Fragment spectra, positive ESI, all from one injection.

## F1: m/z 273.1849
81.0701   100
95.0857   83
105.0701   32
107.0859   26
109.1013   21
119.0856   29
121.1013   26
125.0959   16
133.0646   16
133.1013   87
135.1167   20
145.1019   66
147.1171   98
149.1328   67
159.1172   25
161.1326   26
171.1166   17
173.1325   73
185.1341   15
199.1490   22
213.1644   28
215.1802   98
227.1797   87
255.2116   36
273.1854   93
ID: Ion formula C18H25O2+; adduct and structure open. Estimated probability 1.00. Eluted at 336 s.
Possible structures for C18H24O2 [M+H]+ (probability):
C=C1CCC2C(=CCCC)C(=O)OC2C2C(=C)CCC12: 0.08
C=C1CCCC2(C)CC3OC(=O)C4(CC45CC5)C3CC12: 0.07
C=C1CC23CC1CCC2C12CCCC(C)(C(=O)O1)C2C3 (in silico): 0.04
other: 0.81
Peak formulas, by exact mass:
81.0701 = C6H9+
95.0857 = C7H11+
105.0701 = C8H9+
107.0859 = C8H11+
109.1013 = C8H13+
119.0856 = C9H11+
121.1013 = C9H13+
125.0959 = C8H13O+
133.0646 = C9H9O+
133.1013 = C10H13+
135.1167 = C10H15+
145.1019 = C11H13+
147.1171 = C11H15+
149.1328 = C11H17+
159.1172 = C12H15+
161.1326 = C12H17+
171.1166 = C13H15+
173.1325 = C13H17+
199.1490 = C15H19+
213.1644 = C16H21+
215.1802 = C16H23+
227.1797 = C17H23+
273.1854 = precursor

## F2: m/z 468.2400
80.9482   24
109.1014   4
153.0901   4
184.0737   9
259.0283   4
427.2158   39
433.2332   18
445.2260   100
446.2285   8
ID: No confident match or formula. Eluted at 332 s.

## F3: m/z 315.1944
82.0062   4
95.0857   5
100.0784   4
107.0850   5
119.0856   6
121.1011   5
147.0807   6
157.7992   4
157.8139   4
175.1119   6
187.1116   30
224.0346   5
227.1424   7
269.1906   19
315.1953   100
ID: Ion formula C20H27O3+; adduct and structure open. Class: Prenol lipids. Estimated probability 0.98. Eluted at 333 s.
Possible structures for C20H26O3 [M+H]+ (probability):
CC(C)c1ccc2c(c1)C(=O)CC1C(C)(C(=O)O)CCCC21C: 0.27
12-Oxograndiflorenic acid, C=C1CC23CCC4C(C)(C(=O)O)CCCC4(C)C2=CC(=O)C1C3: 0.14
CC(C)c1ccc2c(c1)C(=O)CC1C(C)(OC=O)CCCC21C: 0.09
other: 0.50
Peak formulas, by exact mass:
95.0857 = C7H11+
107.0850 = C8H11+
119.0856 = C9H11+
121.1011 = C9H13+
147.0807 = C10H11O+
175.1119 = C12H15O+
187.1116 = C13H15O+
227.1424 = C16H19O+
269.1906 = C19H25O+
315.1953 = precursor

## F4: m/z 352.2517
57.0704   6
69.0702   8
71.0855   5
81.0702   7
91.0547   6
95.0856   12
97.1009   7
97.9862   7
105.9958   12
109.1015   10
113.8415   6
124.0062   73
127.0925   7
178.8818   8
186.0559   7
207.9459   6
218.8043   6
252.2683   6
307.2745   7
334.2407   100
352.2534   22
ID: C17H38NO4S+; most likely C17H37NO4S as [M+H]+. No structure assigned. Class: Organic sulfonic acids and derivatives. Estimated probability 0.96. Eluted at 342 s.
Possible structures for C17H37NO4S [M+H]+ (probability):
Capnine, CC(C)CCCCCCCCCCCC(O)C(N)CS(=O)(=O)O: 0.30
CCCCCCCCCCCCCCC(O)C(N)CS(=O)(=O)O (in silico): 0.08
other: 0.62
Peak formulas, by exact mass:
57.0704 = C4H9+
69.0702 = C5H9+
71.0855 = C5H11+
81.0702 = C6H9+
91.0547 = C7H7+
95.0856 = C7H11+
97.1009 = C7H13+
105.9958 = C2H4NO2S+
109.1015 = C8H13+
124.0062 = C2H6NO3S+
252.2683 = C17H34N+
334.2407 = C17H36NO3S+
352.2534 = precursor

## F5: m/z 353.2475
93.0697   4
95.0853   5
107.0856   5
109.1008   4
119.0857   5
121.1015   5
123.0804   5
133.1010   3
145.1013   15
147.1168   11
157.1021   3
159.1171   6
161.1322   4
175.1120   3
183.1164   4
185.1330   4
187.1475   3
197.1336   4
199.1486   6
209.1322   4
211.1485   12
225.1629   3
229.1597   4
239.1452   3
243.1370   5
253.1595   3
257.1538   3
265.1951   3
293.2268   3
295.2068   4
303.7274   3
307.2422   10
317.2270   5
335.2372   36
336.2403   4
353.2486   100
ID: Ion formula C24H33O2+; adduct and structure open. Class: Steroids and steroid derivatives. Possibly formed in the source. Estimated probability 1.00. Eluted at 333 s.
Peak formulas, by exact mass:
93.0697 = C7H9+
95.0853 = C7H11+
107.0856 = C8H11+
109.1008 = C8H13+
119.0857 = C9H11+
121.1015 = C9H13+
123.0804 = C8H11O+
133.1010 = C10H13+
145.1013 = C11H13+
147.1168 = C11H15+
157.1021 = C12H13+
159.1171 = C12H15+
161.1322 = C12H17+
175.1120 = C12H15O+
183.1164 = C14H15+
185.1330 = C14H17+
187.1475 = C14H19+
197.1336 = C15H17+
199.1486 = C15H19+
209.1322 = C16H17+
211.1485 = C16H19+
229.1597 = C16H21O+
253.1595 = C18H21O+
257.1538 = C17H21O2+
265.1951 = C20H25+
293.2268 = C22H29+
295.2068 = C21H27O+
307.2422 = C23H31+
317.2270 = C24H29+
335.2372 = C24H31O+
353.2486 = precursor

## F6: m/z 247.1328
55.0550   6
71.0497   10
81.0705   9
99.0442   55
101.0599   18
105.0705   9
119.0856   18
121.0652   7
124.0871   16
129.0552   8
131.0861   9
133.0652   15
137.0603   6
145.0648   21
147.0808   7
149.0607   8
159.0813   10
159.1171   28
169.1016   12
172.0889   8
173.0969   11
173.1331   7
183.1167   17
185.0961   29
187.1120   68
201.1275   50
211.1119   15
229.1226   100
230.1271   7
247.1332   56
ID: Ion formula C15H19O3+; adduct and structure open. Estimated probability 1.00. Eluted at 337 s.
Peak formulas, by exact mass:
55.0550 = C4H7+
71.0497 = C4H7O+
81.0705 = C6H9+
99.0442 = C5H7O2+
101.0599 = C5H9O2+
105.0705 = C8H9+
119.0856 = C9H11+
121.0652 = C8H9O+
129.0552 = C6H9O3+
131.0861 = C10H11+
133.0652 = C9H9O+
137.0603 = C8H9O2+
145.0648 = C10H9O+
147.0808 = C10H11O+
149.0607 = C9H9O2+
159.0813 = C11H11O+
159.1171 = C12H15+
169.1016 = C13H13+
173.0969 = C12H13O+
173.1331 = C13H17+
183.1167 = C14H15+
185.0961 = C13H13O+
187.1120 = C13H15O+
201.1275 = C14H17O+
211.1119 = C15H15O+
229.1226 = C15H17O2+
247.1332 = precursor

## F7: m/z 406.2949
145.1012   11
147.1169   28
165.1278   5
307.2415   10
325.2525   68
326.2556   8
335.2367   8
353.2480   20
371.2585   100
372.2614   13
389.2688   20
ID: Ion formula C24H40NO4+; adduct and structure open. Class: Steroids and steroid derivatives. Estimated probability 1.00. Eluted at 331 s.
Peak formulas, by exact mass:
145.1012 = C11H13+
147.1169 = C11H15+
165.1278 = C11H17O+
307.2415 = C23H31+
325.2525 = C23H33O+
335.2367 = C24H31O+
353.2480 = C24H33O2+
371.2585 = C24H35O3+
389.2688 = C24H37O4+

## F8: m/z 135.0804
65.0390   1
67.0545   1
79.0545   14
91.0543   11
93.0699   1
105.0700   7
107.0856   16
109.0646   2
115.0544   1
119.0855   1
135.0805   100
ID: Ion formula C9H11O+; adduct and structure open. Estimated probability 1.00. Eluted at 334 s.
Peak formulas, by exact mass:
65.0390 = C5H5+
67.0545 = C5H7+
79.0545 = C6H7+
91.0543 = C7H7+
93.0699 = C7H9+
105.0700 = C8H9+
107.0856 = C8H11+
109.0646 = C7H9O+
135.0805 = precursor

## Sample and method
Source: Rattus norvegicus
Instrument: Q Exactive
Preparation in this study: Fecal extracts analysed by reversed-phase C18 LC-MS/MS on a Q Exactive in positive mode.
Run details: treatment: control diet; setting: chronic disruption of rhythms; material: feces
Project: ONR Primary - Rat - fecal
Accession: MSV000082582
